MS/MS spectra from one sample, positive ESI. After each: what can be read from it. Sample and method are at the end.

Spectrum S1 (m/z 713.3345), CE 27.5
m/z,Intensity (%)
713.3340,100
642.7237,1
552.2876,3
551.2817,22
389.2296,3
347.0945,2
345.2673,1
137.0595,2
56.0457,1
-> C33H54NaO15+; most likely C33H54O15 as [M+Na]+. No structure assigned. Confidence 0.97.
Peaks:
137.0595: C8H9O2+
347.0945: C12H20NaO10+
389.2296: C21H34NaO5+
551.2817: C27H44NaO10+ (loss of C6H10O5)
713.3340: C33H54NaO15+ (precursor)

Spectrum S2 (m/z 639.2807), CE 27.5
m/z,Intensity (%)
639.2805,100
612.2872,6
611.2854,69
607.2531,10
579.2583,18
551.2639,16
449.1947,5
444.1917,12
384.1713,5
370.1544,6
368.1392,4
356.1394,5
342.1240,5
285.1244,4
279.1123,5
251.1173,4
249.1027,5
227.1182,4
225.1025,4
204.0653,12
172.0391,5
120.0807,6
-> C36H39N4O7+; most likely C36H38N4O7 as [M+H]+. No structure assigned. Confidence 0.94.
Peaks:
120.0807: C8H10N+
172.0391: C10H6NO2+
204.0653: C11H10NO3+
225.1025: C14H13N2O+
227.1182: C14H15N2O+
249.1027: C16H13N2O+
251.1173: C16H15N2O+
279.1123: C17H15N2O2+
285.1244: C16H17N2O3+
342.1240: C21H16N3O2+
356.1394: C22H18N3O2+
368.1392: C23H18N3O2+
370.1544: C23H20N3O2+
384.1713: C24H22N3O2+
444.1917: C26H26N3O4+ (loss of C10H13NO3)
579.2583: C34H35N4O5+ (loss of C2H4O2)
607.2531: C35H35N4O6+ (loss of CH4O)
611.2854: C35H39N4O6+ (loss of CO)
639.2805: C36H39N4O7+ (precursor)

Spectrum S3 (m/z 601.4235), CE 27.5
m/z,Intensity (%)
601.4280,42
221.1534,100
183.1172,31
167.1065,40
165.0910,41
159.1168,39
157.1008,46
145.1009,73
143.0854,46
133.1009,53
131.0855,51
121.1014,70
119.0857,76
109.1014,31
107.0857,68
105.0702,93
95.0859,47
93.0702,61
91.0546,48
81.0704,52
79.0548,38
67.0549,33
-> The ion is C40H57O4+. Confidence 0.98.
Peaks:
67.0549: C5H7+
79.0548: C6H7+
81.0704: C6H9+
91.0546: C7H7+
93.0702: C7H9+
95.0859: C7H11+
105.0702: C8H9+
107.0857: C8H11+
109.1014: C8H13+
119.0857: C9H11+
121.1014: C9H13+
131.0855: C10H11+
133.1009: C10H13+
143.0854: C11H11+
145.1009: C11H13+
157.1008: C12H13+
159.1168: C12H15+
165.0910: C10H13O2+
167.1065: C10H15O2+
183.1172: C14H15+
221.1534: C14H21O2+
601.4280: C40H57O4+ (precursor)

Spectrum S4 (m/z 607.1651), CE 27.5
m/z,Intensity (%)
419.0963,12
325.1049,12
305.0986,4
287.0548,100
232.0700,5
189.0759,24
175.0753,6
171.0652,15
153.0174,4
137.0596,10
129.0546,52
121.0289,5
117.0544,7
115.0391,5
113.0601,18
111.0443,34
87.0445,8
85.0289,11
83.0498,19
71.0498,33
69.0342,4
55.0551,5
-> C28H31O15+; most likely C28H30O15 as [M+H]+. No structure assigned. Confidence 0.96.
Peaks:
55.0551: C4H7+
69.0342: C4H5O+
71.0498: C4H7O+
83.0498: C5H7O+
85.0289: C4H5O2+
87.0445: C4H7O2+
111.0443: C6H7O2+
113.0601: C6H9O2+
115.0391: C5H7O3+
117.0544: C5H9O3+
121.0289: C7H5O2+
129.0546: C6H9O3+
137.0596: C8H9O2+
171.0652: C8H11O4+
175.0753: C11H11O2+
189.0759: C8H13O5+
287.0548: C15H11O6+
419.0963: C20H19O10+ (loss of C8H12O5)

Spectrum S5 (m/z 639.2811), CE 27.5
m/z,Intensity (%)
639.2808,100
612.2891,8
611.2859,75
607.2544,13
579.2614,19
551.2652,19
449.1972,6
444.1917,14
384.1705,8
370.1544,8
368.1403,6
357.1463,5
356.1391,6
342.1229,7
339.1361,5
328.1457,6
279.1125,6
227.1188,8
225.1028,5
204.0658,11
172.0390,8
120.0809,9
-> C36H39N4O7+; most likely C36H38N4O7 as [M+H]+. No structure assigned. Confidence 0.94.
Peaks:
120.0809: C8H10N+
172.0390: C10H6NO2+
204.0658: C11H10NO3+
225.1028: C14H13N2O+
227.1188: C14H15N2O+
279.1125: C17H15N2O2+
328.1457: C21H18N3O+
342.1229: C21H16N3O2+
356.1391: C22H18N3O2+
357.1463: C19H21N2O5+
368.1403: C23H18N3O2+
370.1544: C23H20N3O2+
384.1705: C24H22N3O2+
444.1917: C26H26N3O4+ (loss of C10H13NO3)
551.2652: C33H35N4O4+ (loss of C3H4O3)
579.2614: C34H35N4O5+ (loss of C2H4O2)
607.2544: C35H35N4O6+ (loss of CH4O)
611.2859: C35H39N4O6+ (loss of CO)
639.2808: C36H39N4O7+ (precursor)

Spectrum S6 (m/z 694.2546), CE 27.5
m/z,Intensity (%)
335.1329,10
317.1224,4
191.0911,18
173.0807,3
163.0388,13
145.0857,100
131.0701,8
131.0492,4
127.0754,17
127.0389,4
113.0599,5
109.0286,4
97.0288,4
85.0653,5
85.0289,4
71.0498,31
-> C29H44NO18+; most likely C29H40O18 as [M+NH4]+. No structure assigned. Confidence 0.98.
Peaks:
71.0498: C4H7O+
85.0289: C4H5O2+
85.0653: C5H9O+
97.0288: C5H5O2+
113.0599: C6H9O2+
127.0389: C6H7O3+
127.0754: C7H11O2+
131.0701: C6H11O3+
145.0857: C7H13O3+
163.0388: C9H7O3+
191.0911: C8H15O5+
317.1224: C14H21O8+
335.1329: C14H23O9+

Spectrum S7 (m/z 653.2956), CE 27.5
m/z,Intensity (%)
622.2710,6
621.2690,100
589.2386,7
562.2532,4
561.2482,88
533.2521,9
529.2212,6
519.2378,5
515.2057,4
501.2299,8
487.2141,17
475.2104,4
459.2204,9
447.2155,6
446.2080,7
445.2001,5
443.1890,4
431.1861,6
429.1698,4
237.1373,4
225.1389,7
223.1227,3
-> C37H41N4O7+; most likely C37H40N4O7 as [M+H]+. No structure assigned. Confidence 0.97.
Peaks:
225.1389: C15H17N2+
446.2080: C26H28N3O4+
621.2690: C36H37N4O6+ (loss of CH4O)
Structure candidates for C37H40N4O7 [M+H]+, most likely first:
0.14 C=Cc1c2[nH]c(c1C)C=C1N=C(C(=C(O)C(=O)OC)C3=NC(=CC4=NC(=C2)C(C)=C4CC)C(C)=C3C(=O)OC)C(CCC(=O)OC)C1C
0.08 C=Cc1c(C)c2cc3nc(c4c5nc(cc6[nH]c(cc1[nH]2)c(C)c6CC)C(C)=C5C(=O)OC4(OC)C(=O)OC)C(CCC(=O)OC)C3C
0.78 none of these

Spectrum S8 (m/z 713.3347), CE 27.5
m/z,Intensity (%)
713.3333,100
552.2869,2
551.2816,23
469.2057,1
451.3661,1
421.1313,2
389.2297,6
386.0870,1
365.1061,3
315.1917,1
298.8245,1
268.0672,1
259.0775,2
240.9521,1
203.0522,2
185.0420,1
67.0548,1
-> C33H54NaO15+; most likely C33H54O15 as [M+Na]+. No structure assigned. Confidence 0.96.
Peaks:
67.0548: C5H7+
185.0420: C6H10NaO5+
203.0522: C6H12NaO6+
365.1061: C12H22NaO11+
389.2297: C21H34NaO5+
421.1313: C15H26NaO12+
551.2816: C27H44NaO10+ (loss of C6H10O5)
713.3333: C33H54NaO15+ (precursor)

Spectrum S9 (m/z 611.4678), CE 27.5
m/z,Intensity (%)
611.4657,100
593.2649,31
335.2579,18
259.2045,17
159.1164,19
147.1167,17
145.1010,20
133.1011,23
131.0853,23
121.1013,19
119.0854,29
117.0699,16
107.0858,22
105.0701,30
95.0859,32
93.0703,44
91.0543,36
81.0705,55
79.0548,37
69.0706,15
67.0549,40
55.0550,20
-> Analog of DG 36:6; mass difference -2.0157, -H2. Likely C39H62O5, observed as [M+H]+. Reads as two fewer hydrogens (one more ring or double bond). The link is tentative.
Peaks:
55.0550: C4H7+
67.0549: C5H7+
69.0706: C5H9+
79.0548: C6H7+
81.0705: C6H9+
91.0543: C7H7+
93.0703: C7H9+
95.0859: C7H11+
105.0701: C8H9+
107.0858: C8H11+
117.0699: C9H9+
119.0854: C9H11+
121.1013: C9H13+
131.0853: C10H11+
133.1011: C10H13+
145.1010: C11H13+
147.1167: C11H15+
159.1164: C12H15+
335.2579: C21H35O3+
611.4657: C39H63O5+ (precursor)

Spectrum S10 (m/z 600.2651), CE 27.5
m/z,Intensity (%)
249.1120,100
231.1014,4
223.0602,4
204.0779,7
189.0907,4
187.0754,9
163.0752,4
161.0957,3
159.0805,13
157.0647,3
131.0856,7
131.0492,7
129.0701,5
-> C28H42NO13+; most likely C28H38O13 as [M+NH4]+. No structure assigned. Class: Lignan glycosides. Confidence 0.99.
Peaks:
129.0701: C10H9+
131.0492: C9H7O+
131.0856: C10H11+
159.0805: C11H11O+
163.0752: C10H11O2+
187.0754: C12H11O2+
189.0907: C12H13O2+
223.0602: C11H11O5+
249.1120: C14H17O4+
Structure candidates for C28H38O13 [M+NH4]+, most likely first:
0.26 Lyoniresinol 9'-glucoside, COc1cc(C2c3c(cc(OC)c(O)c3OC)CC(CO)C2COC2OC(CO)C(O)C(O)C2O)cc(OC)c1O
0.07 Lyoniresinol 9-glucoside, COc1cc(C2c3c(cc(OC)c(O)c3OC)CC(COC3OC(CO)C(O)C(O)C3O)C2CO)cc(OC)c1O
0.67 none of these

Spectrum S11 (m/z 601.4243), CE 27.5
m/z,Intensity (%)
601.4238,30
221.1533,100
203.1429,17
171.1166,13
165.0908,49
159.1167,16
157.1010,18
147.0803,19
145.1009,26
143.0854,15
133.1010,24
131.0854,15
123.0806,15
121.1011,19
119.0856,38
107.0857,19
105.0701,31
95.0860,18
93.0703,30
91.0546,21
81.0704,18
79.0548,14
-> The ion is C40H57O4+. Confidence 1.00.
Peaks:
79.0548: C6H7+
81.0704: C6H9+
91.0546: C7H7+
93.0703: C7H9+
95.0860: C7H11+
105.0701: C8H9+
107.0857: C8H11+
119.0856: C9H11+
121.1011: C9H13+
123.0806: C8H11O+
131.0854: C10H11+
133.1010: C10H13+
143.0854: C11H11+
145.1009: C11H13+
147.0803: C10H11O+
157.1010: C12H13+
159.1167: C12H15+
165.0908: C10H13O2+
171.1166: C13H15+
203.1429: C14H19O+
221.1533: C14H21O2+
601.4238: C40H57O4+ (precursor)

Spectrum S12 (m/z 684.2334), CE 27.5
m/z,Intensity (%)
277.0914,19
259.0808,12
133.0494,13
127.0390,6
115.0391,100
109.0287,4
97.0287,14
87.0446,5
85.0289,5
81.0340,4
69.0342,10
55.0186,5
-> C27H42NO19+; most likely C27H38O19 as [M+NH4]+. No structure assigned. Confidence 0.97.
Peaks:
55.0186: C3H3O+
69.0342: C4H5O+
81.0340: C5H5O+
85.0289: C4H5O2+
87.0446: C4H7O2+
97.0287: C5H5O2+
109.0287: C6H5O2+
115.0391: C5H7O3+
127.0390: C6H7O3+
133.0494: C5H9O4+
259.0808: C11H15O7+
277.0914: C11H17O8+

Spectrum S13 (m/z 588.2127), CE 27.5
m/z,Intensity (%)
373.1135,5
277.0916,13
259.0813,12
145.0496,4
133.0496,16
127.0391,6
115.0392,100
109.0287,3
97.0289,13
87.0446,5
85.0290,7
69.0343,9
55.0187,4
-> The ion is C22H38NO17+. Class: Saccharolipids. Confidence 0.96.
Peaks:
55.0187: C3H3O+
69.0343: C4H5O+
85.0290: C4H5O2+
87.0446: C4H7O2+
97.0289: C5H5O2+
115.0392: C5H7O3+
127.0391: C6H7O3+
133.0496: C5H9O4+
259.0813: C11H15O7+
277.0916: C11H17O8+

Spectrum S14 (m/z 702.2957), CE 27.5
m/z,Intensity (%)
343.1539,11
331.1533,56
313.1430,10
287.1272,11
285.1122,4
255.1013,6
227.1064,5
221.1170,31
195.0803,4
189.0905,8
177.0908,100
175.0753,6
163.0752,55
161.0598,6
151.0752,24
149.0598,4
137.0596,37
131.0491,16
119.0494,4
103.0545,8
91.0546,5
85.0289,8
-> C32H48NO16+; most likely C32H44O16 as [M+NH4]+. No structure assigned. Class: 2-arylbenzofuran flavonoids. Confidence 0.97.
Peaks:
85.0289: C4H5O2+
91.0546: C7H7+
103.0545: C8H7+
119.0494: C8H7O+
131.0491: C9H7O+
137.0596: C8H9O2+
151.0752: C9H11O2+
161.0598: C10H9O2+
163.0752: C10H11O2+
175.0753: C11H11O2+
177.0908: C11H13O2+
189.0905: C12H13O2+
221.1170: C13H17O3+
227.1064: C15H15O2+
255.1013: C16H15O3+
287.1272: C17H19O4+
313.1430: C19H21O4+
331.1533: C19H23O5+
343.1539: C20H23O5+

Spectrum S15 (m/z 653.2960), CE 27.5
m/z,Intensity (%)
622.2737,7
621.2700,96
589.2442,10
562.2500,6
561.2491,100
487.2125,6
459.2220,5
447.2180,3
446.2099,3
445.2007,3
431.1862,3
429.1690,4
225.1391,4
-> C37H41N4O7+; most likely C37H40N4O7 as [M+H]+. No structure assigned. Confidence 0.97.
Peaks:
561.2491: C34H33N4O4+ (loss of C3H8O3)
589.2442: C35H33N4O5+ (loss of C2H8O2)
621.2700: C36H37N4O6+ (loss of CH4O)
Structure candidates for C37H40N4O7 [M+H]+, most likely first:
0.14 C=Cc1c2[nH]c(c1C)C=C1N=C(C(=C(O)C(=O)OC)C3=NC(=CC4=NC(=C2)C(C)=C4CC)C(C)=C3C(=O)OC)C(CCC(=O)OC)C1C
0.08 C=Cc1c(C)c2cc3nc(c4c5nc(cc6[nH]c(cc1[nH]2)c(C)c6CC)C(C)=C5C(=O)OC4(OC)C(=O)OC)C(CCC(=O)OC)C3C
0.78 none of these

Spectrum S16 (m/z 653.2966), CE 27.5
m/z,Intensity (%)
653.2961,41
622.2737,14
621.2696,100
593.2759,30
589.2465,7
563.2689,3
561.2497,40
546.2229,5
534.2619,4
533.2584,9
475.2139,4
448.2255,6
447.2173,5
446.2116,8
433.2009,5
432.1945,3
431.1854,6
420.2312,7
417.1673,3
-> C37H41N4O7+; most likely C37H40N4O7 as [M+H]+. No structure assigned. Confidence 0.97.
Peaks:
446.2116: C31H28NO2+
546.2229: C30H32N3O7+ (loss of C7H9N)
561.2497: C34H33N4O4+ (loss of C3H8O3)
589.2465: C35H33N4O5+ (loss of C2H8O2)
593.2759: C35H37N4O5+ (loss of C2H4O2)
621.2696: C36H37N4O6+ (loss of CH4O)
653.2961: C37H41N4O7+ (precursor)
Structure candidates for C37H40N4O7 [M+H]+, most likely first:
0.11 C=Cc1c2[nH]c(c1C)C=C1N=C(C(=C(O)C(=O)OC)C3=NC(=CC4=NC(=C2)C(C)=C4CC)C(C)=C3C(=O)OC)C(CCC(=O)OC)C1C
0.05 C=Cc1c(C)c2cc3nc(c4c5nc(cc6[nH]c(cc1[nH]2)c(C)c6CC)C(C)=C5C(=O)OC4(OC)C(=O)OC)C(CCC(=O)OC)C3C
0.03 C=CC1=C(C)C2=NC1=Cc1[nH]c(c(CC)c1C)C=C1N=C(C(C(=O)OC)=C1C)C(C(=O)OC)=C1N=C(C2=CO)C(C)C1CCC(=O)OC
0.81 none of these

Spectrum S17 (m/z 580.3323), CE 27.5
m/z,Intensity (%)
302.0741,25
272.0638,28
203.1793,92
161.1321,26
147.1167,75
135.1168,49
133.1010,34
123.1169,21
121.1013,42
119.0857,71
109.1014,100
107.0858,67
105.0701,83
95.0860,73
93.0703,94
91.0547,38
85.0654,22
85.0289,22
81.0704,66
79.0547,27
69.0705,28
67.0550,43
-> C27H50NO12+; most likely C27H46O12 as [M+NH4]+. No structure assigned. Confidence 0.96.
Peaks:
67.0550: C5H7+
69.0705: C5H9+
79.0547: C6H7+
81.0704: C6H9+
85.0289: C4H5O2+
85.0654: C5H9O+
91.0547: C7H7+
93.0703: C7H9+
95.0860: C7H11+
105.0701: C8H9+
107.0858: C8H11+
109.1014: C8H13+
119.0857: C9H11+
121.1013: C9H13+
123.1169: C9H15+
133.1010: C10H13+
135.1168: C10H15+
147.1167: C11H15+
161.1321: C12H17+
203.1793: C15H23+

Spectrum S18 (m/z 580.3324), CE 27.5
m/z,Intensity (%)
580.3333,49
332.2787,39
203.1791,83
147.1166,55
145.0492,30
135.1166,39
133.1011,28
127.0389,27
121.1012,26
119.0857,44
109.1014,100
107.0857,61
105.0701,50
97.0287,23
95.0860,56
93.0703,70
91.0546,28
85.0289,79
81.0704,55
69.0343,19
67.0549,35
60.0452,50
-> The ion is C27H50NO12+. Confidence 0.99.
Peaks:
67.0549: C5H7+
69.0343: C4H5O+
81.0704: C6H9+
85.0289: C4H5O2+
91.0546: C7H7+
93.0703: C7H9+
95.0860: C7H11+
97.0287: C5H5O2+
105.0701: C8H9+
107.0857: C8H11+
109.1014: C8H13+
119.0857: C9H11+
121.1012: C9H13+
127.0389: C6H7O3+
133.1011: C10H13+
135.1166: C10H15+
145.0492: C6H9O4+
147.1166: C11H15+
203.1791: C15H23+
332.2787: C18H38NO4+
580.3333: C27H50NO12+ (precursor)

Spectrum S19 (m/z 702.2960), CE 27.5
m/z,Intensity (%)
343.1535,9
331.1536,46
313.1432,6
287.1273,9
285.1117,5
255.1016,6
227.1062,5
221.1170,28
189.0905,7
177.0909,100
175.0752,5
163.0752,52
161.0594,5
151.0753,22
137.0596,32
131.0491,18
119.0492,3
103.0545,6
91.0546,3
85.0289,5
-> C32H48NO16+; most likely C32H44O16 as [M+NH4]+. No structure assigned. Confidence 0.97.
Peaks:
85.0289: C4H5O2+
103.0545: C8H7+
131.0491: C9H7O+
137.0596: C8H9O2+
151.0753: C9H11O2+
161.0594: C10H9O2+
163.0752: C10H11O2+
175.0752: C11H11O2+
177.0909: C11H13O2+
189.0905: C12H13O2+
221.1170: C13H17O3+
227.1062: C15H15O2+
255.1016: C16H15O3+
285.1117: C17H17O4+
287.1273: C17H19O4+
313.1432: C19H21O4+
331.1536: C19H23O5+
343.1535: C20H23O5+

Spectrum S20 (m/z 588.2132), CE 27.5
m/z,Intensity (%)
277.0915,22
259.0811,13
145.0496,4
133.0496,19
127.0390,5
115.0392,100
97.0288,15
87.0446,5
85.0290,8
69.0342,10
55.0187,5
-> The ion is C22H38NO17+. Confidence 0.96.
Peaks:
55.0187: C3H3O+
69.0342: C4H5O+
85.0290: C4H5O2+
87.0446: C4H7O2+
97.0288: C5H5O2+
115.0392: C5H7O3+
127.0390: C6H7O3+
133.0496: C5H9O4+
259.0811: C11H15O7+
277.0915: C11H17O8+

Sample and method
Study organism: Clematis chinensis
Instrument: Q Exactive
Project: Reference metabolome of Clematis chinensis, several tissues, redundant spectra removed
